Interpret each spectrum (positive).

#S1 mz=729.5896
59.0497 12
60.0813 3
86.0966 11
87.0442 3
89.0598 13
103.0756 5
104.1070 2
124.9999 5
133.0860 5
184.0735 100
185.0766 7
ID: SM 36:2;O2, C41H81N2O6P, [M+H]+; sphingomyelin by its class-specific fragments. Retention 6.5 min.
Peaks: 59.0497 C3H7O+; 86.0966 C5H12N+; 103.0756 C5H11O2+; 124.9999 C2H6O4P+; 184.0735 C5H15NO4P+

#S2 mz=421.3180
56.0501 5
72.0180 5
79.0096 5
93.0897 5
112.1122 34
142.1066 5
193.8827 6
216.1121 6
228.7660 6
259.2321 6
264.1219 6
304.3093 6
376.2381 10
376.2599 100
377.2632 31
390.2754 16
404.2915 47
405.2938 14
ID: Composition C23H41N4O3+; not identified further. Confidence 0.90. Retention 4.7 min.
Peaks: 56.0501 C3H6N+; 112.1122 C7H14N+; 376.2599 C21H34N3O3+ loss of C2H7N; 390.2754 C22H36N3O3+ loss of CH5N; 404.2915 C23H38N3O3+ loss of NH3

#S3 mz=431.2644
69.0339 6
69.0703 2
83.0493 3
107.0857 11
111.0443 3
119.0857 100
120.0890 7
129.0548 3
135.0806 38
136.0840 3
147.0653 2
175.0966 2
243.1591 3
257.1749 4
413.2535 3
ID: Ion C22H39O8+, likely [M+H]+ of C22H38O8; structure open. Confidence 0.75. Retention 4.6 min.
Peaks: 69.0339 C4H5O+; 107.0857 C8H11+; 119.0857 C9H11+; 135.0806 C9H11O+

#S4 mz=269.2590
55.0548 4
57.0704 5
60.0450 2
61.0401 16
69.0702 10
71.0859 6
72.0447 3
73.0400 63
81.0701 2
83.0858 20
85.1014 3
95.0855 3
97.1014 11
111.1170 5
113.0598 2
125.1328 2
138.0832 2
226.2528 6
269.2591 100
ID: Ion C16H33N2O+, likely [M+H]+ of C16H32N2O; structure open. Confidence 0.82. Retention 4.6 min.
Peaks: 55.0548 C4H7+; 57.0704 C4H9+; 69.0702 C5H9+; 71.0859 C5H11+ loss of C11H22N2O; 72.0447 C3H6NO+ loss of C13H27N; 73.0400 C2H5N2O+ loss of C14H28; 83.0858 C6H11+ loss of C10H22N2O; 85.1014 C6H13+ loss of C10H20N2O; 95.0855 C7H11+ loss of C9H22N2O; 97.1014 C7H13+ loss of C9H20N2O; 111.1170 C8H15+ loss of C8H18N2O; 226.2528 C15H32N+ loss of HNCO; 269.2591 C16H33N2O+ (precursor)

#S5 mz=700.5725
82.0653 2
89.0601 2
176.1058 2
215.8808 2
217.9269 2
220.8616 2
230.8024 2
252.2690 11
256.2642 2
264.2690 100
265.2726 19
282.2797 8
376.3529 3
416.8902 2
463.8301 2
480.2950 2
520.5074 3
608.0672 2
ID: hexosylceramide; HexCer 18:1;O2/16:0; C40H77NO8; [M+H]+. Retention 8.0 min.
Peaks: 252.2690 C17H34N+; 264.2690 C18H34N+; 282.2797 C18H36NO+

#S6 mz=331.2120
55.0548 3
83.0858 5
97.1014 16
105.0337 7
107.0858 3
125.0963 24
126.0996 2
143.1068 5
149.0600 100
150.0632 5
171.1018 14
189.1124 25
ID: Tentative composition C17H31O6+. Confidence 0.70. Retention 4.2 min.
Peaks: 83.0858 C6H11+; 97.1014 C7H13+; 105.0337 C7H5O+; 125.0963 C8H13O+; 143.1068 C8H15O2+ loss of C9H16O4; 149.0600 C9H9O2+ loss of C8H22O4; 171.1018 C9H15O3+ loss of C8H16O3; 189.1124 C9H17O4+ loss of C8H14O2
Possible structures for C17H30O6 [M+H]+ (probability): O=C(O)CCCCCCCOC(=O)CCCCCCCC(=O)O (in silico) (0.10); other (0.90)

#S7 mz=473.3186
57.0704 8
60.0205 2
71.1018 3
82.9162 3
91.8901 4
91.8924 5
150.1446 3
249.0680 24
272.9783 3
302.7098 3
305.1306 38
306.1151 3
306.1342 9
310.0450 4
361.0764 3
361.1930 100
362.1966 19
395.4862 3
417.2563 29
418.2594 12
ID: Ion C29H46O3P+, likely [M+H]+ of C29H45O3P; structure open. Confidence 0.93. Retention 7.4 min.
Peaks: 57.0704 C4H9+; 249.0680 C13H14O3P+; 305.1306 C17H22O3P+ loss of C12H24; 361.1930 C21H30O3P+ loss of C8H16; 417.2563 C25H38O3P+ loss of C4H8
Possible structures for C29H45O3P [M+H]+ (probability): CC(C)(C)c1ccc(OP(C)(=O)Oc2ccc(C(C)(C)C)cc2C(C)(C)C)c(C(C)(C)C)c1 (0.25); bis(2,4-ditert-butylphenyl) methyl phosphite, COP(Oc1ccc(C(C)(C)C)cc1C(C)(C)C)Oc1ccc(C(C)(C)C)cc1C(C)(C)C (0.14); Cc1cc(C(C)(C)C)c(OP(O)Oc2ccc(C(C)(C)C)cc2C(C)(C)C)c(C(C)(C)C)c1 (0.11); other (0.50)

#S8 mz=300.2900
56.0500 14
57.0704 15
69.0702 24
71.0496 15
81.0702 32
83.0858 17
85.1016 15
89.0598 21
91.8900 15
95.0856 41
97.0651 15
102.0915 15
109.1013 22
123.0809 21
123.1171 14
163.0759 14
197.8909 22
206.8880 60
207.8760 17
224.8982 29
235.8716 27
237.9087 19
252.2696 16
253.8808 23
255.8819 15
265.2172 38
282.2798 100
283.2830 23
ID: Composition C18H38NO2+; not identified further. Confidence 1.00. Retention 4.7 min.
Peaks: 56.0500 C3H6N+; 57.0704 C4H9+; 69.0702 C5H9+; 71.0496 C4H7O+; 81.0702 C6H9+; 83.0858 C6H11+; 85.1016 C6H13+; 95.0856 C7H11+; 97.0651 C6H9O+; 102.0915 C5H12NO+ loss of C13H26O; 109.1013 C8H13+ loss of C10H25NO2; 123.0809 C8H11O+ loss of C10H27NO; 123.1171 C9H15+ loss of C9H23NO2; 252.2696 C17H34N+ loss of CH4O2; 282.2798 C18H36NO+ loss of H2O

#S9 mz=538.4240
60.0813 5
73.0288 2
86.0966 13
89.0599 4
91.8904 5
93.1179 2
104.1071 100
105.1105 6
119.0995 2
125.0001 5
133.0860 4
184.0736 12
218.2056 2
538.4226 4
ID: Composition C28H61NO6P+; not identified further. Likely class: Glycerophospholipids. Confidence 1.00. Retention 6.3 min.
Peaks: 60.0813 C3H10N+; 86.0966 C5H12N+; 104.1071 C5H14NO+; 125.0001 C2H6O4P+; 184.0736 C5H15NO4P+; 538.4226 C28H61NO6P+ (precursor)

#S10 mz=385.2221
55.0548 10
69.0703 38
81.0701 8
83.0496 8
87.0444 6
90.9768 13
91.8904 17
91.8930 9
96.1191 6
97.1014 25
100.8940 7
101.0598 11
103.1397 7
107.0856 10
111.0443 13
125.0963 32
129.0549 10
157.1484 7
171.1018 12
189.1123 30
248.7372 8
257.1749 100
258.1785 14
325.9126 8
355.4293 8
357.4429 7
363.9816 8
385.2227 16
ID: Composition C20H33O7+; not identified further. This ion alone may not settle the call. Confidence 0.92. Retention 4.3 min.
Peaks: 55.0548 C4H7+; 69.0703 C5H9+; 81.0701 C6H9+; 83.0496 C5H7O+; 87.0444 C4H7O2+; 97.1014 C7H13+; 101.0598 C5H9O2+; 107.0856 C8H11+; 111.0443 C6H7O2+; 125.0963 C8H13O+; 129.0549 C6H9O3+; 171.1018 C9H15O3+; 189.1123 C9H17O4+ loss of C11H16O3; 257.1749 C14H25O4+ loss of C6H8O3; 385.2227 C20H33O7+ (precursor)

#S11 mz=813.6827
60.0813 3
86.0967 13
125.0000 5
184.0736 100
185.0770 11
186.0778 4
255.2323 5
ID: sphingomyelin; SM 42:2;O2; C47H93N2O6P; [M+H]+. Sum composition; the individual chains are not resolved. Retention 5.9 min.
Peaks: 86.0967 C5H12N+; 125.0000 C2H6O4P+; 184.0736 C5H15NO4P+; 255.2323 C16H31O2+

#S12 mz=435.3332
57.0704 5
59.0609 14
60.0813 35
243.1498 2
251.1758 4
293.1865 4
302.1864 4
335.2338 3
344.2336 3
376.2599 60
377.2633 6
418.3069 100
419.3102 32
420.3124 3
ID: Tentative composition C24H43N4O3+. Confidence 0.88. Retention 4.5 min.
Peaks: 57.0704 C4H9+; 59.0609 C2H7N2+; 60.0813 C3H10N+; 376.2599 C21H34N3O3+ loss of C3H9N; 418.3069 C24H40N3O3+ loss of NH3

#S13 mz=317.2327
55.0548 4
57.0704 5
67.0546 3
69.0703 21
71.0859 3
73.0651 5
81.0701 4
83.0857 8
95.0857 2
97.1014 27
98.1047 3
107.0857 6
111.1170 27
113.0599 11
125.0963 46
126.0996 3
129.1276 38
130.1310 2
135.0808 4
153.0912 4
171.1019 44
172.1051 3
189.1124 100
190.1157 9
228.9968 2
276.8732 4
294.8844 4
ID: Ion C17H33O5+, likely [M+H]+ of C17H32O5; structure open. Confidence 0.97. Retention 4.5 min.
Peaks: 57.0704 C4H9+; 69.0703 C5H9+; 73.0651 C4H9O+; 83.0857 C6H11+; 97.1014 C7H13+; 107.0857 C8H11+; 111.1170 C8H15+; 113.0599 C6H9O2+; 125.0963 C8H13O+ loss of C9H20O4; 129.1276 C8H17O+ loss of C9H16O4; 135.0808 C9H11O+ loss of C8H22O4; 153.0912 C9H13O2+ loss of C8H20O3; 171.1019 C9H15O3+ loss of C8H18O2; 189.1124 C9H17O4+ loss of C8H16O

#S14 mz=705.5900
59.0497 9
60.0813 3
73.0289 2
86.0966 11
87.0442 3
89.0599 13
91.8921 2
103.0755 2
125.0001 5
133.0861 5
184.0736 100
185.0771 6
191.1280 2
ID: Fragments are those of a sphingomyelin. Mass fits SM 34:0;O2, C39H81N2O6P, as [M+H]+. Sum composition; the individual chains are not resolved. Retention 6.7 min.
Peaks: 59.0497 C3H7O+; 86.0966 C5H12N+; 125.0001 C2H6O4P+; 184.0736 C5H15NO4P+

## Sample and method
Source: Mus musculus
Instrument: Q Exactive
Method: C18 positive mode DDA Q Exactive
Material: serum
Study: Maternal Infant Mouse Antibiotics
